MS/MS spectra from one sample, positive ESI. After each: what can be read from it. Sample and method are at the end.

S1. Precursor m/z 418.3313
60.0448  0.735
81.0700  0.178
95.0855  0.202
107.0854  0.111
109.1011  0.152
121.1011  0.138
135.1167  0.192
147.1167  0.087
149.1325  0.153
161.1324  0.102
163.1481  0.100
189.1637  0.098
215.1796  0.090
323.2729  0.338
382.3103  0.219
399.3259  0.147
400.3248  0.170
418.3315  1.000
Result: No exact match. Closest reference: Lithocholyl Ethanolamine, CC(CCC(=O)NCCO)C1CCC2C3CCC4CC(O)CCC4(C)C3CCC12C ([M+H]+ 420.3472), shifted by -2.0157 (-H2). Likely C26H43NO3, observed as [M+H]+. Probably two fewer hydrogens (one more ring or double bond); the site is not known. Treat the relationship as a lead only. Retention time: 266 s.
Assigned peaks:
418.3315 precursor
323.2729 C24H35+ (C2H9NO3 lost)
215.1796 C16H23+
189.1637 C14H21+
163.1481 C12H19+
161.1324 C12H17+
149.1325 C11H17+
147.1167 C11H15+
135.1167 C10H15+
121.1011 C9H13+
109.1011 C8H13+
107.0854 C8H11+
95.0855 C7H11+
81.0700 C6H9+
60.0448 C2H6NO+

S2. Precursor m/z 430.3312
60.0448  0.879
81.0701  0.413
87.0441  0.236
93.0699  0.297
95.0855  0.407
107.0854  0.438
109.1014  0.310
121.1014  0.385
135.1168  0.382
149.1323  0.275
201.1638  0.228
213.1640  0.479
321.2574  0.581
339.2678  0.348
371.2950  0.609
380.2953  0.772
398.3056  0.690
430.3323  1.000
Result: Ion formula C27H44NO3+; adduct and structure open. Likely class: Steroids and steroid derivatives. Retention time: 270 s.
Assigned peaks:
430.3323 precursor
398.3056 C26H40NO2+ (CH4O lost)
380.2953 C26H38NO+ (CH6O2 lost)
371.2950 C25H39O2+ (C2H5NO lost)
339.2678 C24H35O+ (C3H9NO2 lost)
321.2574 C24H33+
213.1640 C16H21+
201.1638 C15H21+
149.1323 C11H17+
135.1168 C10H15+
121.1014 C9H13+
109.1014 C8H13+
107.0854 C8H11+
95.0855 C7H11+
93.0699 C7H9+
87.0441 C4H7O2+
81.0701 C6H9+
60.0448 C2H6NO+

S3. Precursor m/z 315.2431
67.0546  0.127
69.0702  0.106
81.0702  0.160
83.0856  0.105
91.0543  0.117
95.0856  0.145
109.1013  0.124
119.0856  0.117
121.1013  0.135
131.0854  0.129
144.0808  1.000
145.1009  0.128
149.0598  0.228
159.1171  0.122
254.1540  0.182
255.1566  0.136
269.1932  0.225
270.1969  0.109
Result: C20H31N2O+ fits the precursor and fragments; [M+H]+ of C20H30N2O. Structure not assigned. Retention time: 271 s.
Assigned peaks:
159.1171 C12H15+
145.1009 C11H13+
144.0808 C10H10N+
131.0854 C10H11+
121.1013 C9H13+
119.0856 C9H11+
109.1013 C8H13+
95.0856 C7H11+
91.0543 C7H7+
83.0856 C6H11+
81.0702 C6H9+
69.0702 C5H9+
67.0546 C5H7+

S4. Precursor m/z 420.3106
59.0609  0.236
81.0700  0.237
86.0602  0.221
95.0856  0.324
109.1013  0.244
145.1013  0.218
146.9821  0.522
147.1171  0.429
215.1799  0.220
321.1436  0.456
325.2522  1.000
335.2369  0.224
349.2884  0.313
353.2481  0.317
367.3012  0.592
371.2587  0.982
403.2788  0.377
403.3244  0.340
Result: Ion formula C25H42NO4+; adduct and structure open. Retention time: 273 s.
Assigned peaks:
371.2587 C24H35O3+ (CH7NO lost)
353.2481 C24H33O2+ (CH9NO2 lost)
335.2369 C24H31O+ (CH11NO3 lost)
325.2522 C23H33O+ (C2H9NO3 lost)
215.1799 C16H23+
147.1171 C11H15+
145.1013 C11H13+
109.1013 C8H13+
95.0856 C7H11+
81.0700 C6H9+

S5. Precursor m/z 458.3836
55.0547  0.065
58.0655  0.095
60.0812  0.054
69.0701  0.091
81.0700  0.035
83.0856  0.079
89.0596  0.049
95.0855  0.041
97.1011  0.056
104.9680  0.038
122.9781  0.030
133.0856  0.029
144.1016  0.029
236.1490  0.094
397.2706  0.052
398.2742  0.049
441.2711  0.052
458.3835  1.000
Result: Ion formula C26H52NO5+; adduct and structure open. Retention time: 274 s.
Assigned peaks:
458.3835 precursor
236.1490 C10H22NO5+
144.1016 C7H14NO2+
97.1011 C7H13+
95.0855 C7H11+
83.0856 C6H11+
81.0700 C6H9+
69.0701 C5H9+
60.0812 C3H10N+
58.0655 C3H8N+
55.0547 C4H7+

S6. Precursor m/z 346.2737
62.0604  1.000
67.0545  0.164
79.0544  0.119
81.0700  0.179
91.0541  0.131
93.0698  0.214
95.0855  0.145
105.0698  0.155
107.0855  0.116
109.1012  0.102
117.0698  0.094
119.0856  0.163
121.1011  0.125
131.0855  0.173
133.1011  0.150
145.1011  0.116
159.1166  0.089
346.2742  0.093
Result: NAE 20:5, C22H35NO2, [M+H]+; N-acylethanolamine by its class-specific fragments. The chain is known only by its carbons and double bonds. Retention time: 275 s.
Assigned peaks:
346.2742 precursor
159.1166 C12H15+
145.1011 C11H13+
133.1011 C10H13+
131.0855 C10H11+
121.1011 C9H13+
119.0856 C9H11+
117.0698 C9H9+
109.1012 C8H13+
107.0855 C8H11+
105.0698 C8H9+
95.0855 C7H11+
93.0698 C7H9+
91.0541 C7H7+
81.0700 C6H9+
79.0544 C6H7+
67.0545 C5H7+
62.0604 C2H8NO+

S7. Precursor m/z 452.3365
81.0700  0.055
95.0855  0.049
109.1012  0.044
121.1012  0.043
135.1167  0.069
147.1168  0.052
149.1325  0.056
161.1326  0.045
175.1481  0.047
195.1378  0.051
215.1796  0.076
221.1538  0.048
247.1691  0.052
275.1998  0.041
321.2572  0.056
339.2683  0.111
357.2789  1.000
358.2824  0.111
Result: Ion formula C26H46NO5+; adduct and structure open. Likely class: Steroids and steroid derivatives. Retention time: 275 s.
Assigned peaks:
357.2789 C24H37O2+ (C2H9NO3 lost)
339.2683 C24H35O+
321.2572 C24H33+
275.1998 C18H27O2+
247.1691 C16H23O2+
221.1538 C14H21O2+
215.1796 C16H23+
195.1378 C12H19O2+
175.1481 C13H19+
161.1326 C12H17+
149.1325 C11H17+
147.1168 C11H15+
135.1167 C10H15+
121.1012 C9H13+
109.1012 C8H13+
95.0855 C7H11+
81.0700 C6H9+

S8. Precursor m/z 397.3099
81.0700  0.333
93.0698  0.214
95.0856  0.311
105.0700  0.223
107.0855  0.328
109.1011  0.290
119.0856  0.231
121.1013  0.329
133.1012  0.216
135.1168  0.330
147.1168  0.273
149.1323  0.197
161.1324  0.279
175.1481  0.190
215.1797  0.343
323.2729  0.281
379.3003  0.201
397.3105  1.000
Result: Ion formula C27H41O2+; adduct and structure open. Likely class: Steroids and steroid derivatives. Retention time: 278 s.
Assigned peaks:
397.3105 precursor
379.3003 C27H39O+ (H2O lost)
323.2729 C24H35+ (C3H6O2 lost)
215.1797 C16H23+
175.1481 C13H19+
161.1324 C12H17+
149.1323 C11H17+
147.1168 C11H15+
135.1168 C10H15+
133.1012 C10H13+
121.1013 C9H13+
119.0856 C9H11+
109.1011 C8H13+
107.0855 C8H11+
105.0700 C8H9+
95.0856 C7H11+
93.0698 C7H9+
81.0700 C6H9+

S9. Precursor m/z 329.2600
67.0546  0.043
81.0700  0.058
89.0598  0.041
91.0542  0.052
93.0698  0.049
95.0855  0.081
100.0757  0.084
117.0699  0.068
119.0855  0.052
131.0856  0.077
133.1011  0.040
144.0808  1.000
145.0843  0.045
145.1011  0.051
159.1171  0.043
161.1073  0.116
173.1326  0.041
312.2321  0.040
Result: Best ion formula, uncertain: C21H33N2O+. Retention time: 278 s.
Assigned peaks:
312.2321 C21H30NO+ (NH3 lost)
173.1326 C13H17+
161.1073 C10H13N2+
159.1171 C12H15+
145.1011 C11H13+
144.0808 C10H10N+
133.1011 C10H13+
131.0856 C10H11+
119.0855 C9H11+
117.0699 C9H9+
100.0757 C5H10NO+
95.0855 C7H11+
93.0698 C7H9+
91.0542 C7H7+
81.0700 C6H9+
67.0546 C5H7+

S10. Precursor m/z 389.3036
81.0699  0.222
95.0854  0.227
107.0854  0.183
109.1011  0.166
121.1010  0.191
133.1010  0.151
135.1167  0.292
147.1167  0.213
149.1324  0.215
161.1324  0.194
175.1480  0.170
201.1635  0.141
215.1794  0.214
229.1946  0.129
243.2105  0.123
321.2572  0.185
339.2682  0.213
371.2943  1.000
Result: Ion formula C25H41O3+; adduct and structure open. Likely class: Steroids and steroid derivatives. Retention time: 280 s.
Assigned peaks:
371.2943 C25H39O2+ (H2O lost)
339.2682 C24H35O+ (CH6O2 lost)
321.2572 C24H33+ (CH8O3 lost)
243.2105 C18H27+
229.1946 C17H25+
215.1794 C16H23+
201.1635 C15H21+
175.1480 C13H19+
161.1324 C12H17+
149.1324 C11H17+
147.1167 C11H15+
135.1167 C10H15+
133.1010 C10H13+
121.1010 C9H13+
109.1011 C8H13+
107.0854 C8H11+
95.0854 C7H11+
81.0699 C6H9+
Structure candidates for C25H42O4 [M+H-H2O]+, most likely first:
Methyl Deoxycholate, COC(=O)CCC(C)C1CCC2C3CCC4CC(O)CCC4(C)C3CC(O)C12C 23%
COC1CCC2(C)C(CCC3C2CC(O)C2(C)C(C(C)CCC(=O)O)CCC32)C1 3%
not listed 74%

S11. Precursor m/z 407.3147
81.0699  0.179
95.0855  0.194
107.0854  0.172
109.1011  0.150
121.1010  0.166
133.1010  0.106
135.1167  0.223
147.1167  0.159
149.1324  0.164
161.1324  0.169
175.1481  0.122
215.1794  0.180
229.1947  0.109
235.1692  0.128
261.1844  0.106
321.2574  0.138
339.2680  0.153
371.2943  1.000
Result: Putatively Methyl Deoxycholate (C25H42O4, [M+H]+): COC(=O)CCC(C)C1CCC2C3CCC4CC(O)CCC4(C)C3CC(O)C12C. Class: Lipids and lipid-like molecules / Steroids and steroid derivatives. Retention time: 281 s.
Assigned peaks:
371.2943 C25H39O2+ (2 H2O lost)
339.2680 C24H35O+ (CH8O3 lost)
321.2574 C24H33+ (CH10O4 lost)
261.1844 C17H25O2+
235.1692 C15H23O2+
229.1947 C17H25+
215.1794 C16H23+
175.1481 C13H19+
161.1324 C12H17+
149.1324 C11H17+
147.1167 C11H15+
135.1167 C10H15+
133.1010 C10H13+
121.1010 C9H13+
109.1011 C8H13+
107.0854 C8H11+
95.0855 C7H11+
81.0699 C6H9+

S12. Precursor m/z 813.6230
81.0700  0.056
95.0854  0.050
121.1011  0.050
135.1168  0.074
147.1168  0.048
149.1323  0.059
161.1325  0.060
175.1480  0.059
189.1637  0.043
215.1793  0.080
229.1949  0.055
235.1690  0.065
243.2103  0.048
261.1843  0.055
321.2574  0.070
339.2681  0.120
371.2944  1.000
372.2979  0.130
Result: Ion formula C50H85O8+; adduct and structure open. Likely class: Steroids and steroid derivatives. Retention time: 281 s.
Assigned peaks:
371.2944 C25H39O2+
339.2681 C24H35O+
321.2574 C24H33+
261.1843 C17H25O2+
243.2103 C18H27+
235.1690 C15H23O2+
229.1949 C17H25+
215.1793 C16H23+
189.1637 C14H21+
175.1480 C13H19+
161.1325 C12H17+
149.1323 C11H17+
147.1168 C11H15+
135.1168 C10H15+
121.1011 C9H13+
95.0854 C7H11+
81.0700 C6H9+
Structure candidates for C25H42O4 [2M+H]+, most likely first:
COC(=O)CCC(C)C1CCC2C3CC(O)C4CC(O)CCC4(C)C3CCC12C 21%
COC(=O)CCC(C)C1CCC2C3C(O)CC4CC(O)CCC4(C)C3CCC12C 14%
Methyl Deoxycholate, COC(=O)CCC(C)C1CCC2C3CCC4CC(O)CCC4(C)C3CC(O)C12C 4%
COC(=O)CCC(C)C1CCC2C3CCC4CC(O)CCC4(C)C3C(O)CC12C 4%
COC(=O)CCC(C)C1CCC2C3CCC4(O)CC(O)CCC4(C)C3CCC12C 3%
not listed 54%

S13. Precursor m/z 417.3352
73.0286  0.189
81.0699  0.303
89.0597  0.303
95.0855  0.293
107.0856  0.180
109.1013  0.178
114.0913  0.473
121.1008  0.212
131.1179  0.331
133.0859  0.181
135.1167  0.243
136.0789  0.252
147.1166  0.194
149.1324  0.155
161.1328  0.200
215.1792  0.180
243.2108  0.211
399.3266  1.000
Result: Ion formula C27H45O3+; adduct and structure open. Likely class: Steroids and steroid derivatives. Retention time: 283 s.
Assigned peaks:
399.3266 C27H43O2+ (H2O lost)
243.2108 C18H27+
215.1792 C16H23+
161.1328 C12H17+
149.1324 C11H17+
147.1166 C11H15+
135.1167 C10H15+
121.1008 C9H13+
109.1013 C8H13+
107.0856 C8H11+
95.0855 C7H11+
81.0699 C6H9+
73.0286 C3H5O2+
Structure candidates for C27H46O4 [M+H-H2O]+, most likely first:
3beta,12alpha-Dihydroxy-5beta-cholestan-26-oic acid, CC(CCCC(C)C1CCC2C3CCC4CC(O)CCC4(C)C3CC(O)C12C)C(=O)O 9%
3beta,7beta-Dihydroxy-5beta-cholestan-26-oic acid, CC(CCCC(C)C1CCC2C3C(O)CC4CC(O)CCC4(C)C3CCC12C)C(=O)O 9%
not listed 82%

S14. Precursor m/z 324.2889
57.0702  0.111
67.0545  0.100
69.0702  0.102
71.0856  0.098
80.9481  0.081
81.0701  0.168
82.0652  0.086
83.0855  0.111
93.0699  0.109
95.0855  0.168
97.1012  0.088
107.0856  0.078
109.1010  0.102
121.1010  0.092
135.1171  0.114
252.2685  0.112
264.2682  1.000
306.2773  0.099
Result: Ion formula C20H38NO2+; adduct and structure open. Retention time: 284 s.
Assigned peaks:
264.2682 C18H34N+ (C2H4O2 lost)
252.2685 C17H34N+ (C3H4O2 lost)
135.1171 C10H15+
121.1010 C9H13+
109.1010 C8H13+
107.0856 C8H11+
97.1012 C7H13+
95.0855 C7H11+
93.0699 C7H9+
83.0855 C6H11+
82.0652 C5H8N+
81.0701 C6H9+
71.0856 C5H11+
69.0702 C5H9+
67.0545 C5H7+
57.0702 C4H9+

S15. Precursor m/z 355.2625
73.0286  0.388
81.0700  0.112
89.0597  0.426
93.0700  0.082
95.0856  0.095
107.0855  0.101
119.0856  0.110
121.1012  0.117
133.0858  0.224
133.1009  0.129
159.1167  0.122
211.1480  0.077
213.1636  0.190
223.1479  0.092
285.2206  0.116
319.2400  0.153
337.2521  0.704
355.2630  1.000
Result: Ion formula C24H35O2+; adduct and structure open. May be an in-source fragment. Retention time: 284 s.
Assigned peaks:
355.2630 precursor
337.2521 C24H33O+ (H2O lost)
285.2206 C20H29O+ (C4H6O lost)
223.1479 C17H19+
213.1636 C16H21+
211.1480 C16H19+
159.1167 C12H15+
133.1009 C10H13+
121.1012 C9H13+
119.0856 C9H11+
107.0855 C8H11+
95.0856 C7H11+
93.0700 C7H9+
81.0700 C6H9+
73.0286 C3H5O2+

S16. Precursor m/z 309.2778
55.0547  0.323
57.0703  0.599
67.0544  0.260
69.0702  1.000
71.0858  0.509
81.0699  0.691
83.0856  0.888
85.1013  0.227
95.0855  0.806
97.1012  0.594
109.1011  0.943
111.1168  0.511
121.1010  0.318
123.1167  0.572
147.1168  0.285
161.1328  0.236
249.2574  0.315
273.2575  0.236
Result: Ion formula C20H37O2+; adduct and structure open. Likely class: Fatty Acyls. Retention time: 284 s.
Assigned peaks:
273.2575 C20H33+ (2 H2O lost)
249.2574 C18H33+ (C2H4O2 lost)
161.1328 C12H17+
147.1168 C11H15+
123.1167 C9H15+
121.1010 C9H13+
111.1168 C8H15+
109.1011 C8H13+
97.1012 C7H13+
95.0855 C7H11+
85.1013 C6H13+
83.0856 C6H11+
81.0699 C6H9+
71.0858 C5H11+
69.0702 C5H9+
67.0544 C5H7+
57.0703 C4H9+
55.0547 C4H7+

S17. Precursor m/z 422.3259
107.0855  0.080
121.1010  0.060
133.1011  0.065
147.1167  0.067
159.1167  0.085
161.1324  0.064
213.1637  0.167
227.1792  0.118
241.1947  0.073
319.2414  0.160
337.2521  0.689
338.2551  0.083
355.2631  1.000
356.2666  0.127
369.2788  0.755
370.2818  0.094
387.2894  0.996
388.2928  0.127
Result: Ion C25H44NO4+, likely [M+NH4]+ of C25H40O4; structure open. Likely class: Steroids and steroid derivatives. Retention time: 285 s.
Assigned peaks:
387.2894 C25H39O3+ (H2O + NH3 lost)
369.2788 C25H37O2+ (2 H2O + NH3 lost)
355.2631 C24H35O2+ (CH9NO2 lost)
337.2521 C24H33O+ (CH11NO3 lost)
319.2414 C24H31+
227.1792 C17H23+
213.1637 C16H21+
161.1324 C12H17+
159.1167 C12H15+
147.1167 C11H15+
133.1011 C10H13+
121.1010 C9H13+
107.0855 C8H11+
Structure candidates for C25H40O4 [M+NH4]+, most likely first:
COC(=O)CCC(C)C1CCC2C3CCC4CC(=O)CCC4(C)C3CC(O)C12C 23%
COC(=O)CCC(C)C1CCC2C3CCC4CC(O)CCC4(C)C3C3OC3C12C 7%
COC(=O)CCC(C)C1CCC2C3CCC4CC(O)CCC4(C)C34OC4CC12C 5%
7b-Hydroxy-3-oxo-5b-cholan-24-oate, COC(=O)CCC(C)C1CCC2C3C(O)CC4CC(=O)CCC4(C)C3CCC12C 5%
not listed 60%

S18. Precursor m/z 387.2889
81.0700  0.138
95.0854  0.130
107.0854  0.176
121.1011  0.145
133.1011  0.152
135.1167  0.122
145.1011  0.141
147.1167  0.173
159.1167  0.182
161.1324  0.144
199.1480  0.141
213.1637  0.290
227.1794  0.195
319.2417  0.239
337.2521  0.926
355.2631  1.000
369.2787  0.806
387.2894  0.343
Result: Ion formula C25H39O3+; adduct and structure open. Likely class: Steroids and steroid derivatives. Retention time: 285 s.
Assigned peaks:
387.2894 precursor
369.2787 C25H37O2+ (H2O lost)
355.2631 C24H35O2+ (CH4O lost)
337.2521 C24H33O+ (CH6O2 lost)
319.2417 C24H31+ (CH8O3 lost)
227.1794 C17H23+
213.1637 C16H21+
199.1480 C15H19+
161.1324 C12H17+
159.1167 C12H15+
147.1167 C11H15+
145.1011 C11H13+
135.1167 C10H15+
133.1011 C10H13+
121.1011 C9H13+
107.0854 C8H11+
95.0854 C7H11+
81.0700 C6H9+

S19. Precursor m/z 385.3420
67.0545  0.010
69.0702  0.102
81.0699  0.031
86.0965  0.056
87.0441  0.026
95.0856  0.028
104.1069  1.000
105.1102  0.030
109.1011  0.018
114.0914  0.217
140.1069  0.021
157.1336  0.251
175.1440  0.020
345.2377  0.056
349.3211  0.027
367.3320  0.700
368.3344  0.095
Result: Ion C22H45N2O3+, likely [M+H]+ of C22H44N2O3; structure open. Retention time: 286 s.
Assigned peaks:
367.3320 C22H43N2O2+ (H2O lost)
157.1336 C8H17N2O+
114.0914 C6H12NO+
104.1069 C5H14NO+
86.0965 C5H12N+
69.0702 C5H9+

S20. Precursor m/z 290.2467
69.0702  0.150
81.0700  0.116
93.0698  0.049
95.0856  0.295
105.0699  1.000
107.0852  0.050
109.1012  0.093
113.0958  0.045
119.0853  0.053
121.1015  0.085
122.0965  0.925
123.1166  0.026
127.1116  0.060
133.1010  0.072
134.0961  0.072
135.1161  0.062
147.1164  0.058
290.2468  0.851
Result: Ion C19H32NO+, likely [M+H]+ of C19H31NO; structure open. Likely class: Fatty Acyls. Retention time: 287 s.
Assigned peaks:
290.2468 precursor
147.1164 C11H15+
135.1161 C10H15+
134.0961 C9H12N+
133.1010 C10H13+
127.1116 C8H15O+
122.0965 C8H12N+
121.1015 C9H13+
119.0853 C9H11+
113.0958 C7H13O+
109.1012 C8H13+
107.0852 C8H11+
105.0699 C8H9+
95.0856 C7H11+
93.0698 C7H9+
81.0700 C6H9+
69.0702 C5H9+
Structure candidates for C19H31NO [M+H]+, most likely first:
N-(2-phenylethyl)undecanamide, CCCCCCCCCCC(=O)NCCc1ccccc1 (in silico) 16%
not listed 84%

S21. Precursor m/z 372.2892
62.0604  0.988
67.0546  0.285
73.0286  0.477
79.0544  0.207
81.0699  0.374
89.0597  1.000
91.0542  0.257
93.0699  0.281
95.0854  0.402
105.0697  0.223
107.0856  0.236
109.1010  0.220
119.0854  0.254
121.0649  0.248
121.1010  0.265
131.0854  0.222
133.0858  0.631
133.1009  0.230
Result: [M+H]+ of NAE 22:6, C24H37NO2 (rule-based lipid annotation). The chain is known only by its carbons and double bonds. Retention time: 289 s.
Assigned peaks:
133.1009 C10H13+
131.0854 C10H11+
121.1010 C9H13+
121.0649 C8H9O+
119.0854 C9H11+
109.1010 C8H13+
107.0856 C8H11+
105.0697 C8H9+
95.0854 C7H11+
93.0699 C7H9+
91.0542 C7H7+
81.0699 C6H9+
79.0544 C6H7+
73.0286 C3H5O2+
67.0546 C5H7+
62.0604 C2H8NO+

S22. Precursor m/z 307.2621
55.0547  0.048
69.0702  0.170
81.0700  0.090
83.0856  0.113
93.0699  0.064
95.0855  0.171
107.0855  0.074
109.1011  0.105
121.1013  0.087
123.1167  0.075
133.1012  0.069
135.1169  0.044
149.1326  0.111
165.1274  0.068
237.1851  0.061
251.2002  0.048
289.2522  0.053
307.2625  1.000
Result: Ion formula C20H35O2+; adduct and structure open. Retention time: 292 s.
Assigned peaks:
307.2625 precursor
289.2522 C20H33O+ (H2O lost)
251.2002 C16H27O2+ (C4H8 lost)
237.1851 C15H25O2+ (C5H10 lost)
165.1274 C11H17O+
149.1326 C11H17+
135.1169 C10H15+
133.1012 C10H13+
123.1167 C9H15+
121.1013 C9H13+
109.1011 C8H13+
107.0855 C8H11+
95.0855 C7H11+
93.0699 C7H9+
83.0856 C6H11+
81.0700 C6H9+
69.0702 C5H9+
55.0547 C4H7+

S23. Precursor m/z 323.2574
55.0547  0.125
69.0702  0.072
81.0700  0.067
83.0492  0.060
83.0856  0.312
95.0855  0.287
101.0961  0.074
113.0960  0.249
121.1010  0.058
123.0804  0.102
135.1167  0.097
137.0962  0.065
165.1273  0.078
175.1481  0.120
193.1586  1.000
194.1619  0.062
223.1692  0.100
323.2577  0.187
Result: Ion formula C20H35O3+; adduct and structure open. Retention time: 293 s.
Assigned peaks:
323.2577 precursor
223.1692 C14H23O2+
193.1586 C13H21O+
175.1481 C13H19+
165.1273 C11H17O+
137.0962 C9H13O+
135.1167 C10H15+
123.0804 C8H11O+
121.1010 C9H13+
113.0960 C7H13O+
101.0961 C6H13O+
95.0855 C7H11+
83.0856 C6H11+
83.0492 C5H7O+
81.0700 C6H9+
69.0702 C5H9+
55.0547 C4H7+

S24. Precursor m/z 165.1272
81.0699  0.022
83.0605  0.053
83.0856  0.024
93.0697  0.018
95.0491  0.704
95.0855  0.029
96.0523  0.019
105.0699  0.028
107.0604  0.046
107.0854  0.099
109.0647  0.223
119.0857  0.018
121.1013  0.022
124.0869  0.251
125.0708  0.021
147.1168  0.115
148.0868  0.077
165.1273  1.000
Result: Ion formula C11H17O+; adduct and structure open. Retention time: 293 s.
Assigned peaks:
165.1273 precursor
147.1168 C11H15+ (H2O lost)
109.0647 C7H9O+ (C4H8 lost)
107.0854 C8H11+ (C3H6O lost)
105.0699 C8H9+ (C3H8O lost)
95.0855 C7H11+ (C4H6O lost)
95.0491 C6H7O+ (C5H10 lost)

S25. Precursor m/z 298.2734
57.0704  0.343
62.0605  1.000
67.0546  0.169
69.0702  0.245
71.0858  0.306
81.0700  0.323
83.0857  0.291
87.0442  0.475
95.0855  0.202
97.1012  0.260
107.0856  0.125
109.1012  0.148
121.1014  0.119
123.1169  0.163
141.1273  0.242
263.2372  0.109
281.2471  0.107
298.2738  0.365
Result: [M+H]+ of NAE 16:1, C18H35NO2 (rule-based lipid annotation). Retention time: 294 s.
Assigned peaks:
298.2738 precursor
281.2471 C18H33O2+ (NH3 lost)
263.2372 C18H31O+ (H2O + NH3 lost)
141.1273 C9H17O+
123.1169 C9H15+
121.1014 C9H13+
109.1012 C8H13+
107.0856 C8H11+
97.1012 C7H13+
95.0855 C7H11+
87.0442 C4H7O2+
83.0857 C6H11+
81.0700 C6H9+
71.0858 C5H11+
69.0702 C5H9+
67.0546 C5H7+
62.0605 C2H8NO+
57.0704 C4H9+

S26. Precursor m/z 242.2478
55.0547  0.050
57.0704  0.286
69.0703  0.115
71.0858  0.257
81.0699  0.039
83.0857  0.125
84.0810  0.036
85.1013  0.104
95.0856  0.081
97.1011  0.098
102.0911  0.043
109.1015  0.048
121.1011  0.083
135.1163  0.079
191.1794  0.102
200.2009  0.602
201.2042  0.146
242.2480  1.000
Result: Ion C15H32NO+, likely [M+H]+ of C15H31NO; structure open. Retention time: 295 s.
Assigned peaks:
242.2480 precursor
200.2009 C12H26NO+ (C3H6 lost)
121.1011 C9H13+
109.1015 C8H13+
102.0911 C5H12NO+
97.1011 C7H13+
95.0856 C7H11+
85.1013 C6H13+
84.0810 C5H10N+
83.0857 C6H11+
81.0699 C6H9+
71.0858 C5H11+
69.0703 C5H9+
57.0704 C4H9+
55.0547 C4H7+

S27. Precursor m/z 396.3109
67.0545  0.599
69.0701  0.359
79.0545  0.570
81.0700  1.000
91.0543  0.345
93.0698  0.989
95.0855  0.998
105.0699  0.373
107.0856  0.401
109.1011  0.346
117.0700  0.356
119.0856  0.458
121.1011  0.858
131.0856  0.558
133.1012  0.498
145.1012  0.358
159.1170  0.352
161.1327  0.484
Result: Ion formula C23H42NO4+; adduct and structure open. Retention time: 299 s.
Assigned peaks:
161.1327 C12H17+
159.1170 C12H15+
145.1012 C11H13+
133.1012 C10H13+
131.0856 C10H11+
121.1011 C9H13+
119.0856 C9H11+
117.0700 C9H9+
109.1011 C8H13+
107.0856 C8H11+
105.0699 C8H9+
95.0855 C7H11+
93.0698 C7H9+
91.0543 C7H7+
81.0700 C6H9+
79.0545 C6H7+
69.0701 C5H9+
67.0545 C5H7+

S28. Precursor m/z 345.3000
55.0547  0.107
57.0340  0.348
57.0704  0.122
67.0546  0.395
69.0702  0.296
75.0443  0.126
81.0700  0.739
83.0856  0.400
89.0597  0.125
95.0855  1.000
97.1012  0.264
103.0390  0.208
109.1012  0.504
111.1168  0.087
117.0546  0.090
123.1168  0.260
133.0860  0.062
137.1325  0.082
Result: Ion C20H41O4+, likely [M+H]+ of C20H40O4; structure open. Likely class: Glycerolipids. Retention time: 304 s.
Assigned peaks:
137.1325 C10H17+
123.1168 C9H15+
117.0546 C5H9O3+
111.1168 C8H15+
109.1012 C8H13+
103.0390 C4H7O3+
97.1012 C7H13+
95.0855 C7H11+
83.0856 C6H11+
81.0700 C6H9+
75.0443 C3H7O2+
69.0702 C5H9+
67.0546 C5H7+
57.0704 C4H9+
57.0340 C3H5O+
55.0547 C4H7+
Structure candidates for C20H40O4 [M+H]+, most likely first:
3-[(Z)-2-methoxyhexadec-4-enoxy]propane-1,2-diol, CCCCCCCCCCCC=CCC(COCC(O)CO)OC 24%
not listed 76%

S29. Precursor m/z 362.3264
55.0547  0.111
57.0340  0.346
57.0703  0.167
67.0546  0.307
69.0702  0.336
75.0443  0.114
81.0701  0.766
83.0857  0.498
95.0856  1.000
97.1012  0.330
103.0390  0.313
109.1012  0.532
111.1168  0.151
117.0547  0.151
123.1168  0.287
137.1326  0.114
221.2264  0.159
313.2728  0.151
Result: Ion C20H44NO4+, likely [M+NH4]+ of C20H40O4; structure open. Retention time: 304 s.
Assigned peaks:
313.2728 C19H37O3+ (CH7NO lost)
137.1326 C10H17+
123.1168 C9H15+
117.0547 C5H9O3+
111.1168 C8H15+
109.1012 C8H13+
103.0390 C4H7O3+
97.1012 C7H13+
95.0856 C7H11+
83.0857 C6H11+
81.0701 C6H9+
75.0443 C3H7O2+
69.0702 C5H9+
67.0546 C5H7+
57.0703 C4H9+
57.0340 C3H5O+
55.0547 C4H7+

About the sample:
Source given for the study: environmental samples
Instrument: Q Exactive
Preparation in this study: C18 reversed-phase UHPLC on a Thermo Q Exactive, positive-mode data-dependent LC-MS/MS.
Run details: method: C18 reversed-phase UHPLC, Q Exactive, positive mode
Dataset: EMP 500 Metabolomics
